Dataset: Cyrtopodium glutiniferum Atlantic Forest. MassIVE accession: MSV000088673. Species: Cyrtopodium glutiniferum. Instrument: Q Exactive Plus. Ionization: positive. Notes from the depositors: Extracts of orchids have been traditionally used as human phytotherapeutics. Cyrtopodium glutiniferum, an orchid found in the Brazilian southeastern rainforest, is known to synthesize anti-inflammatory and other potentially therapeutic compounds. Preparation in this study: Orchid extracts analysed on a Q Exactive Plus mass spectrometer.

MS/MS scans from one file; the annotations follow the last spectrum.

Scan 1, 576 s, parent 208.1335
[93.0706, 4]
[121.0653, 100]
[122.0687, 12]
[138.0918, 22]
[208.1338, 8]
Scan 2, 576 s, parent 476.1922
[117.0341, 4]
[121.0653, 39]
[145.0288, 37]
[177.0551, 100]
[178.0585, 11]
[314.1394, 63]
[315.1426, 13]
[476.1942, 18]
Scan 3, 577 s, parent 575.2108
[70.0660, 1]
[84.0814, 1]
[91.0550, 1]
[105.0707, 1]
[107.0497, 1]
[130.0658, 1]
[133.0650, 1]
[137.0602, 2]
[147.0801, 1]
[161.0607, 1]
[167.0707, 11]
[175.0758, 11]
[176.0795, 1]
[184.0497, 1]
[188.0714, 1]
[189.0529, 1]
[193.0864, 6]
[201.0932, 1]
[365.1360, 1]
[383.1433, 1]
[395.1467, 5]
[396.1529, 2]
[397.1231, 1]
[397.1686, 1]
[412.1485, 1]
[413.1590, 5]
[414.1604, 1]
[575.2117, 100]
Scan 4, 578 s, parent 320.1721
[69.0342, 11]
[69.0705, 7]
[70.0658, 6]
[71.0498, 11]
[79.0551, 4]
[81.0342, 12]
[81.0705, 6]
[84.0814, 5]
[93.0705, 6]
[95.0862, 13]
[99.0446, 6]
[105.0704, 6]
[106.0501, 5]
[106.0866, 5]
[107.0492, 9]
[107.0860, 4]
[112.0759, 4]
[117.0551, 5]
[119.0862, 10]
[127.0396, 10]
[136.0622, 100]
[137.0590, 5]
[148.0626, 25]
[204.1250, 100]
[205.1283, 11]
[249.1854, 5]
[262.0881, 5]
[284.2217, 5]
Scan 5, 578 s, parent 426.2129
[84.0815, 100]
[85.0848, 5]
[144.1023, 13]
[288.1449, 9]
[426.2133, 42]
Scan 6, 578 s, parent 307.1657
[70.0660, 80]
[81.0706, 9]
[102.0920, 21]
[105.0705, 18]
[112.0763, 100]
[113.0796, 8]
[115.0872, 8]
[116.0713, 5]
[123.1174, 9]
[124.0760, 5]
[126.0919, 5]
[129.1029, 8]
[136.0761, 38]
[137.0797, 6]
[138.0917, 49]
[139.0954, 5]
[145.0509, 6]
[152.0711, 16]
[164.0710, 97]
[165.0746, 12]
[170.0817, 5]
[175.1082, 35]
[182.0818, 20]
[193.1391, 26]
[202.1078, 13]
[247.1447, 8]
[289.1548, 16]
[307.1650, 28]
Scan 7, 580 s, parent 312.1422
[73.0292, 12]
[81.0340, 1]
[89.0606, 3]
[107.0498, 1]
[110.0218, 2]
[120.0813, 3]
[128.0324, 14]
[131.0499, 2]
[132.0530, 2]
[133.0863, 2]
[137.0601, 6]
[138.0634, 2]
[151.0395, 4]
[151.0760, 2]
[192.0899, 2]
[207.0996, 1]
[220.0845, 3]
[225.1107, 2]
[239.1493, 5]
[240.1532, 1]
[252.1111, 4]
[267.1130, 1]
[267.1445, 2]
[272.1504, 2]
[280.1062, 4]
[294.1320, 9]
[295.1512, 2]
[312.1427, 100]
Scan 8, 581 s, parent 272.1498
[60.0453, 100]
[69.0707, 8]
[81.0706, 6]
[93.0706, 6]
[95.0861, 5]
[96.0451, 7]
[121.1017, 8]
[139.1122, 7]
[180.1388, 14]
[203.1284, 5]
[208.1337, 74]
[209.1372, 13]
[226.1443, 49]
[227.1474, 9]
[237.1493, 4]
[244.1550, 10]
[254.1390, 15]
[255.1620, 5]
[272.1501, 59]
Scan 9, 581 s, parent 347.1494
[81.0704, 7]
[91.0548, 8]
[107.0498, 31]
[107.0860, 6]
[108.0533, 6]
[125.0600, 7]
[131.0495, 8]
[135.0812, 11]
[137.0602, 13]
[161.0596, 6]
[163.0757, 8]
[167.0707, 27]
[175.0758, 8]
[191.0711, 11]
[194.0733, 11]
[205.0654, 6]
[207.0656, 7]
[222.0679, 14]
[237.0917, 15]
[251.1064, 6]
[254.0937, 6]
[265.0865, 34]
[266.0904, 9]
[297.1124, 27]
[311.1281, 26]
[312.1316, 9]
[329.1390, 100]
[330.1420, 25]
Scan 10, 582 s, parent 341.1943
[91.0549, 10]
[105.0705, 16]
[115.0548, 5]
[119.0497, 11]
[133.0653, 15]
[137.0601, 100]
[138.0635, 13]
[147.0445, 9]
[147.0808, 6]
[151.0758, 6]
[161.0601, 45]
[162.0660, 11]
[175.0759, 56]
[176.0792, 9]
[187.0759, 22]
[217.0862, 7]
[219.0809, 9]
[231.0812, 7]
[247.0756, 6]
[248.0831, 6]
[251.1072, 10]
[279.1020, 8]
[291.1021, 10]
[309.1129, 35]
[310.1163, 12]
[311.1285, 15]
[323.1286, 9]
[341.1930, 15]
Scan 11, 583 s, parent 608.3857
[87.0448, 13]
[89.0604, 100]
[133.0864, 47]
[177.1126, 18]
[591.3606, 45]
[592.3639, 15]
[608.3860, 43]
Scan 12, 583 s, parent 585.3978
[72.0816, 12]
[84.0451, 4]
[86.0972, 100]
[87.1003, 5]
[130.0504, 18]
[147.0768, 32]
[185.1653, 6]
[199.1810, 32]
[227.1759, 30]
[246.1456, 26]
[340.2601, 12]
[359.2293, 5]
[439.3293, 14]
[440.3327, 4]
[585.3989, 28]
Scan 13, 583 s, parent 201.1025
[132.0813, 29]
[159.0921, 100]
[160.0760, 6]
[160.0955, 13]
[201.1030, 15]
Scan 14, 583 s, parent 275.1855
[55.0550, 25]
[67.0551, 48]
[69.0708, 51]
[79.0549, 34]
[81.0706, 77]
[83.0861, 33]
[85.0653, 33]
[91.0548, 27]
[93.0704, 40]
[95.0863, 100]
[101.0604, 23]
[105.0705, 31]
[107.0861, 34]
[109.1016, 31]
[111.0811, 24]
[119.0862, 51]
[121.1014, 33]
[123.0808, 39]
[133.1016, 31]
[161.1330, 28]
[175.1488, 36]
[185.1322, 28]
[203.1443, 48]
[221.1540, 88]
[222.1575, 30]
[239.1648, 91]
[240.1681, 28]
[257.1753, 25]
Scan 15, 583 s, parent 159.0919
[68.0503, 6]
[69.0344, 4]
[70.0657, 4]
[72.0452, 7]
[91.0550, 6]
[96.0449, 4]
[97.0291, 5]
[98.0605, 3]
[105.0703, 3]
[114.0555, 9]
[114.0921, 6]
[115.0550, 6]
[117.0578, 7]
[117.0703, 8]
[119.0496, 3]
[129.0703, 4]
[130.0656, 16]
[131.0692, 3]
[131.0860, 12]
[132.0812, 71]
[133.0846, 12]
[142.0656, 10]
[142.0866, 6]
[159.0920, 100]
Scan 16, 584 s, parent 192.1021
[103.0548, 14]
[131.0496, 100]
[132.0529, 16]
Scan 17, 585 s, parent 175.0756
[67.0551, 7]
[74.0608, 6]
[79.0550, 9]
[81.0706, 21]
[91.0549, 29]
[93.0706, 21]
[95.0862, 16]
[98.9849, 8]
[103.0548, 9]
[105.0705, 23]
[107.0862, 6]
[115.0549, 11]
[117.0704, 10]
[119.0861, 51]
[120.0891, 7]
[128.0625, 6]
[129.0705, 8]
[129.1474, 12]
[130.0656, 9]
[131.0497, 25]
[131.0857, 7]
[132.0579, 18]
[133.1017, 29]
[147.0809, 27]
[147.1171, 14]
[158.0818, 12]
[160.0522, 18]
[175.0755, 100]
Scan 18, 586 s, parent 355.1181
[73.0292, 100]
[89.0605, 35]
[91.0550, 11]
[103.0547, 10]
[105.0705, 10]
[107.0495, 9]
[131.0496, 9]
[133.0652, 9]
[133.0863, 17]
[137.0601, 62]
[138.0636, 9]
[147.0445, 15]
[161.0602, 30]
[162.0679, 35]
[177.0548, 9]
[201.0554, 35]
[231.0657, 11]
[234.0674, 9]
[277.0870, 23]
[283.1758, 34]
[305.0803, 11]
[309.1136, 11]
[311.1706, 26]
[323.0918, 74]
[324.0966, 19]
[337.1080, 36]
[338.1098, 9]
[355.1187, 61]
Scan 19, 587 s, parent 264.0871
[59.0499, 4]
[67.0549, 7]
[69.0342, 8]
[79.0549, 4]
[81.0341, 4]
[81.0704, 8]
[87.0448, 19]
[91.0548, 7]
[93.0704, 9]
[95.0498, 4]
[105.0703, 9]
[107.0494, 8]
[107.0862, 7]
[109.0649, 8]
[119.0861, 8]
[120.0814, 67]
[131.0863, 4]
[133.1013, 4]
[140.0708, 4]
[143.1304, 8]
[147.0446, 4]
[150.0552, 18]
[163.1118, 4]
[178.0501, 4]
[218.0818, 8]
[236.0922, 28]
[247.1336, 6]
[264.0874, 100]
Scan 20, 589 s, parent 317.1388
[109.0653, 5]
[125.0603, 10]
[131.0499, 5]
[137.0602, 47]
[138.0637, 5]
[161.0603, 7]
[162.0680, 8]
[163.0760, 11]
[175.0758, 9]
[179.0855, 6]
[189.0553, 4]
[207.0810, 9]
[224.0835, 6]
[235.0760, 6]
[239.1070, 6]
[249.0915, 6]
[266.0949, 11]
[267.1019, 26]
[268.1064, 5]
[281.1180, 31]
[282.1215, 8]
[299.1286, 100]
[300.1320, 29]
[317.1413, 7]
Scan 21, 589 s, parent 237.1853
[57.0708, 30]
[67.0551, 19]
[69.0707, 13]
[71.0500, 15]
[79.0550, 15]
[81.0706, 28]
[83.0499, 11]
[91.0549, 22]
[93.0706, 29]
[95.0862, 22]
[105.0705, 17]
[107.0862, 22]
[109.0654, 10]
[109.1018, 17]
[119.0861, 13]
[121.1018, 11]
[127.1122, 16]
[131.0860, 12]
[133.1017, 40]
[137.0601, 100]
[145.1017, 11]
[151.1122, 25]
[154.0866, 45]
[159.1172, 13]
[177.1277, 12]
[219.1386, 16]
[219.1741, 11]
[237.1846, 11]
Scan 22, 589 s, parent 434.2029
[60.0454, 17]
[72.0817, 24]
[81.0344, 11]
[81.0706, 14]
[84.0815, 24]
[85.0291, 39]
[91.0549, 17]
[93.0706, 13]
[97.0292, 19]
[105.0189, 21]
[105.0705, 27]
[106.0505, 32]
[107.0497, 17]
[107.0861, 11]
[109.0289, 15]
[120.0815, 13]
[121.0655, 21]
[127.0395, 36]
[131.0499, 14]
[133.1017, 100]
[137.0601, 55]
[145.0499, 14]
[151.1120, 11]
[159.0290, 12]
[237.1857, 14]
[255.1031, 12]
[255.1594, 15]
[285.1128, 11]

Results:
1 (208.1335): The ion is C12H18NO2+.
Fragment ions: 93.0706: C7H9+ | 121.0653: C8H9O+ | 138.0918: C8H12NO+ | 208.1338: C12H18NO2+ (precursor)
2 (476.1922): C24H30NO9+; most likely C24H29NO9 as [M+H]+. No structure assigned. Likely class: Organooxygen compounds.
Chance of each structure for C24H29NO9 [M+H]+: COc1cc(C=CC(=O)NCCc2ccc(O)cc2)ccc1OC1OC(CO)C(O)C(O)C1O, p=0.47 | N-feruloyl tyramine-4-O-glucoside, COc1cc(C=CC(=O)NCCc2ccc(OC3OC(CO)C(O)C(O)C3O)cc2)ccc1O, p=0.30 | something else, p=0.23
Fragment ions: 117.0341: C8H5O+ | 121.0653: C8H9O+ | 145.0288: C9H5O2+ | 177.0551: C10H9O3+ | 314.1394: C18H20NO4+ | 476.1942: C24H30NO9+ (precursor)
3 (575.2108): C27H36NaO12+; most likely C27H36O12 as [M+Na]+. No structure assigned.
Fragment ions: 91.0550: C7H7+ | 105.0707: C8H9+ | 107.0497: C7H7O+ | 133.0650: C9H9O+ | 137.0602: C8H9O2+ | 161.0607: C10H9O2+ | 167.0707: C9H11O3+ | 175.0758: C11H11O2+ | 189.0529: C9H10NaO3+ | 193.0864: C11H13O3+ | 413.1590: C21H26NaO7+ | 575.2117: C27H36NaO12+ (precursor)
4 (320.1721): C15H22N5O3+; most likely C15H21N5O3 as [M+H]+. No structure assigned. (p = 0.92).
Chance of each structure for C15H21N5O3 [M+H]+: CC(C)=CCNc1ncnc2c1ncn2C1CC(O)C(CO)O1, p=0.30 | 5  -Deoxy-deoxyzeatin riboside, CC(C)=CCNc1ncnc2c1ncn2C1OC(C)C(O)C1O, p=0.04 | something else, p=0.66
Fragment ions: 69.0342: C4H5O+ | 69.0705: C5H9+ | 70.0658: C4H8N+ | 71.0498: C4H7O+ | 79.0551: C6H7+ | 81.0342: C5H5O+ | 81.0705: C6H9+ | 84.0814: C5H10N+ | 93.0705: C7H9+ | 95.0862: C7H11+ | 99.0446: C5H7O2+ | 105.0704: C8H9+ | 106.0501: C3H8NO3+ | 106.0866: C4H12NO2+ | 107.0492: C7H7O+ | 107.0860: C8H11+ | 112.0759: C6H10NO+ | 117.0551: C5H9O3+ | 119.0862: C9H11+ | 127.0396: C6H7O3+ | 136.0622: C5H6N5+ | 148.0626: C6H6N5+ | 204.1250: C10H14N5+
5 (426.2129): C21H32NO8+; most likely C21H31NO8 as [M+H]+. No structure assigned. (p = 0.91).
Fragment ions: 84.0815: C5H10N+ | 144.1023: C7H14NO2+ | 288.1449: C13H22NO6+ | 426.2133: C21H32NO8+ (precursor)
6 (307.1657): The ion is C16H23N2O4+. Likely class: Carboxylic acids and derivatives. (p = 0.97).
Fragment ions: 70.0660: C4H8N+ | 81.0706: C6H9+ | 102.0920: C5H12NO+ | 105.0705: C8H9+ | 112.0763: C6H10NO+ | 115.0872: C5H11N2O+ | 116.0713: C5H10NO2+ | 123.1174: C9H15+ | 124.0760: C7H10NO+ | 126.0919: C7H12NO+ | 129.1029: C6H13N2O+ | 136.0761: C8H10NO+ | 138.0917: C8H12NO+ | 145.0509: C6H9O4+ | 152.0711: C8H10NO2+ | 164.0710: C9H10NO2+ | 170.0817: C8H12NO3+ | 175.1082: C7H15N2O3+ | 182.0818: C9H12NO3+ | 202.1078: C9H16NO4+ | 247.1447: C14H19N2O2+ | 307.1650: C16H23N2O4+ (precursor)
7 (312.1422): C13H23NNaO6+; most likely C13H23NO6 as [M+Na]+. No structure assigned. (p = 0.95).
Chance of each structure for C13H23NO6 [M+Na]+: O=C(O)CCCCCCCCC(=O)NC(CO)C(=O)O (in silico), p=0.18 | something else, p=0.82
Fragment ions: 73.0292: C3H5O2+ | 81.0340: C5H5O+ | 89.0606: C4H9O2+ | 107.0498: C7H7O+ | 110.0218: C3H5NNaO2+ | 120.0813: C8H10N+ | 128.0324: C3H7NNaO3+ | 131.0499: C9H7O+ | 133.0863: C6H13O3+ | 137.0601: C8H9O2+ | 151.0395: C8H7O3+ | 151.0760: C9H11O2+ | 207.0996: C10H16NaO3+ | 225.1107: C10H18NaO4+ | 272.1504: C13H22NO5+ | 294.1320: C13H21NNaO5+ | 312.1427: C13H23NNaO6+ (precursor)
8 (272.1498): The ion is C13H22NO5+.
Fragment ions: 60.0453: C2H6NO+ | 69.0707: C5H9+ | 81.0706: C6H9+ | 93.0706: C7H9+ | 95.0861: C7H11+ | 96.0451: C5H6NO+ | 121.1017: C9H13+ | 139.1122: C9H15O+ | 180.1388: C11H18NO+ | 203.1284: C10H19O4+ | 208.1337: C12H18NO2+ | 226.1443: C12H20NO3+ | 244.1550: C12H22NO4+ | 254.1390: C13H20NO4+ | 272.1501: C13H22NO5+ (precursor)
9 (347.1494): C19H23O6+; most likely C19H22O6 as [M+H]+. No structure assigned. (p = 0.95).
Fragment ions: 81.0704: C6H9+ | 91.0548: C7H7+ | 107.0498: C7H7O+ | 107.0860: C8H11+ | 125.0600: C7H9O2+ | 131.0495: C9H7O+ | 135.0812: C9H11O+ | 137.0602: C8H9O2+ | 161.0596: C10H9O2+ | 163.0757: C10H11O2+ | 167.0707: C9H11O3+ | 175.0758: C11H11O2+ | 191.0711: C11H11O3+ | 194.0733: C14H10O+• | 207.0656: C11H11O4+ | 237.0917: C16H13O2+ | 265.0865: C17H13O3+ | 329.1390: C19H21O5+
10 (341.1943): The ion is C16H30NaO6+. Another ion of the same compound would help confirm this. (p = 0.93).
Fragment ions: 91.0549: C7H7+ | 105.0705: C8H9+ | 115.0548: C9H7+ | 119.0497: C8H7O+ | 133.0653: C9H9O+ | 137.0601: C8H9O2+ | 147.0445: C9H7O2+ | 147.0808: C10H11O+ | 151.0758: C9H11O2+ | 161.0601: C10H9O2+ | 175.0759: C11H11O2+ | 341.1930: C16H30NaO6+ (precursor)
11 (608.3857): [M+NH4]+ of C26H54O14. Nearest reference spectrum HO-PEG13-OH, OCCOCCOCCOCCOCCOCCOCCOCCOCCOCCOCCOCCOCCO; the fit is partial, so an isomer is as likely.
Fragment ions: 87.0448: C4H7O2+ | 89.0604: C4H9O2+ | 133.0864: C6H13O3+ | 177.1126: C8H17O4+ | 608.3860: C26H58NO14+ (precursor)
12 (585.3978): C28H53N6O7+; most likely C28H52N6O7 as [M+H]+. No structure assigned. Likely class: Carboxylic acids and derivatives. (p = 1.00).
Fragment ions: 72.0816: C4H10N+ | 84.0451: C4H6NO+ | 86.0972: C5H12N+ | 130.0504: C5H8NO3+ | 147.0768: C5H11N2O3+ | 185.1653: C10H21N2O+ | 199.1810: C11H23N2O+ | 227.1759: C12H23N2O2+ | 246.1456: C10H20N3O4+ | 439.3293: C23H43N4O4+ | 585.3989: C28H53N6O7+ (precursor)
13 (201.1025): The ion is C12H13N2O+.
Fragment ions: 132.0813: C9H10N+ | 159.0921: C10H11N2+ | 160.0760: C10H10NO+ | 201.1030: C12H13N2O+ (precursor)
14 (275.1855): C14H27O5+; most likely C14H26O5 as [M+H]+. No structure assigned. (p = 0.87).
Fragment ions: 55.0550: C4H7+ | 67.0551: C5H7+ | 69.0708: C5H9+ | 79.0549: C6H7+ | 81.0706: C6H9+ | 83.0861: C6H11+ | 85.0653: C5H9O+ | 91.0548: C7H7+ | 93.0704: C7H9+ | 95.0863: C7H11+ | 101.0604: C5H9O2+ | 105.0705: C8H9+ | 107.0861: C8H11+ | 109.1016: C8H13+ | 111.0811: C7H11O+ | 119.0862: C9H11+ | 121.1014: C9H13+ | 123.0808: C8H11O+ | 133.1016: C10H13+ | 161.1330: C12H17+ | 175.1488: C13H19+ | 203.1443: C14H19O+ | 221.1540: C14H21O2+ | 239.1648: C14H23O3+ | 257.1753: C14H25O4+
15 (159.0919): The ion is C10H11N2+. (p = 1.00).
Fragment ions: 68.0503: C4H6N+ | 70.0657: C4H8N+ | 91.0550: C7H7+ | 105.0703: C8H9+ | 115.0550: C9H7+ | 117.0703: C9H9+ | 130.0656: C9H8N+ | 132.0812: C9H10N+ | 142.0656: C10H8N+ | 159.0920: C10H11N2+ (precursor)
16 (192.1021): The ion is C11H14NO2+.
Fragment ions: 103.0548: C8H7+ | 131.0496: C9H7O+
17 (175.0756): The ion is C11H11O2+. (p = 1.00).
Fragment ions: 67.0551: C5H7+ | 79.0550: C6H7+ | 91.0549: C7H7+ | 93.0706: C7H9+ | 103.0548: C8H7+ | 105.0705: C8H9+ | 115.0549: C9H7+ | 117.0704: C9H9+ | 119.0861: C9H11+ | 128.0625: C10H8+• | 129.0705: C10H9+ | 131.0497: C9H7O+ | 131.0857: C10H11+ | 132.0579: C9H8O+• | 147.0809: C10H11O+ | 160.0522: C10H8O2+• | 175.0755: C11H11O2+ (precursor)
18 (355.1181): The ion is C20H19O6+.
Chance of each structure: COc1cc(C2Oc3c(OC)cc(C=CC=O)cc3C2C=O)ccc1O as [M+H]+, p=0.10 | COC(=O)C=Cc1ccc2c(c1)OC(CO)C(c1ccc(O)c(OC)c1)O2 as [M+H-H2O]+, p=0.08 | something else, p=0.82
Fragment ions: 73.0292: C3H5O2+ | 89.0605: C4H9O2+ | 91.0550: C7H7+ | 103.0547: C8H7+ | 105.0705: C8H9+ | 107.0495: C7H7O+ | 131.0496: C9H7O+ | 133.0652: C9H9O+ | 137.0601: C8H9O2+ | 147.0445: C9H7O2+ | 161.0602: C10H9O2+ | 162.0679: C10H10O2+• | 177.0548: C10H9O3+ | 201.0554: C12H9O3+ | 231.0657: C13H11O4+ | 277.0870: C18H13O3+ | 309.1136: C19H17O4+ | 337.1080: C20H17O5+ | 355.1187: C20H19O6+ (precursor)
19 (264.0871): The ion is C13H14NO5+.
Fragment ions: 59.0499: C3H7O+ | 67.0549: C5H7+ | 69.0342: C4H5O+ | 79.0549: C6H7+ | 81.0341: C5H5O+ | 81.0704: C6H9+ | 87.0448: C4H7O2+ | 91.0548: C7H7+ | 93.0704: C7H9+ | 95.0498: C6H7O+ | 105.0703: C8H9+ | 107.0494: C7H7O+ | 107.0862: C8H11+ | 109.0649: C7H9O+ | 119.0861: C9H11+ | 120.0814: C8H10N+ | 131.0863: C10H11+ | 133.1013: C10H13+ | 140.0708: C7H10NO2+ | 147.0446: C9H7O2+ | 150.0552: C8H8NO2+ | 178.0501: C9H8NO3+ | 218.0818: C12H12NO3+ | 236.0922: C12H14NO4+ | 264.0874: C13H14NO5+ (precursor)
20 (317.1388): The ion is C18H21O5+.
Fragment ions: 109.0653: C7H9O+ | 125.0603: C7H9O2+ | 131.0499: C9H7O+ | 137.0602: C8H9O2+ | 161.0603: C10H9O2+ | 163.0760: C10H11O2+ | 175.0758: C11H11O2+ | 179.0855: C14H11+ | 189.0553: C11H9O3+ | 207.0810: C15H11O+ | 235.0760: C16H11O2+ | 239.1070: C16H15O2+ | 249.0915: C17H13O2+ | 266.0949: C17H14O3+• | 267.1019: C17H15O3+ | 281.1180: C18H17O3+ | 299.1286: C18H19O4+ | 317.1413: C18H21O5+ (precursor)
21 (237.1853): The ion is C15H25O2+. (p = 1.00).
Fragment ions: 57.0708: C4H9+ | 67.0551: C5H7+ | 69.0707: C5H9+ | 71.0500: C4H7O+ | 79.0550: C6H7+ | 81.0706: C6H9+ | 83.0499: C5H7O+ | 91.0549: C7H7+ | 93.0706: C7H9+ | 95.0862: C7H11+ | 105.0705: C8H9+ | 107.0862: C8H11+ | 109.0654: C7H9O+ | 109.1018: C8H13+ | 119.0861: C9H11+ | 121.1018: C9H13+ | 127.1122: C8H15O+ | 133.1017: C10H13+ | 137.0601: C8H9O2+ | 151.1122: C10H15O+ | 159.1172: C12H15+ | 177.1277: C12H17O+ | 237.1846: C15H25O2+ (precursor)
22 (434.2029): The ion is C19H32NO10+. (p = 0.99).
Fragment ions: 81.0344: C5H5O+ | 81.0706: C6H9+ | 85.0291: C4H5O2+ | 91.0549: C7H7+ | 93.0706: C7H9+ | 97.0292: C5H5O2+ | 105.0189: C3H5O4+ | 105.0705: C8H9+ | 107.0497: C7H7O+ | 107.0861: C8H11+ | 109.0289: C6H5O2+ | 121.0655: C8H9O+ | 127.0395: C6H7O3+ | 131.0499: C9H7O+ | 133.1017: C10H13+ | 137.0601: C8H9O2+ | 145.0499: C6H9O4+ | 151.1120: C10H15O+ | 159.0290: C6H7O5+ | 237.1857: C15H25O2+ | 255.1031: C16H15O3+ | 255.1594: C14H23O4+ | 285.1128: C17H17O4+
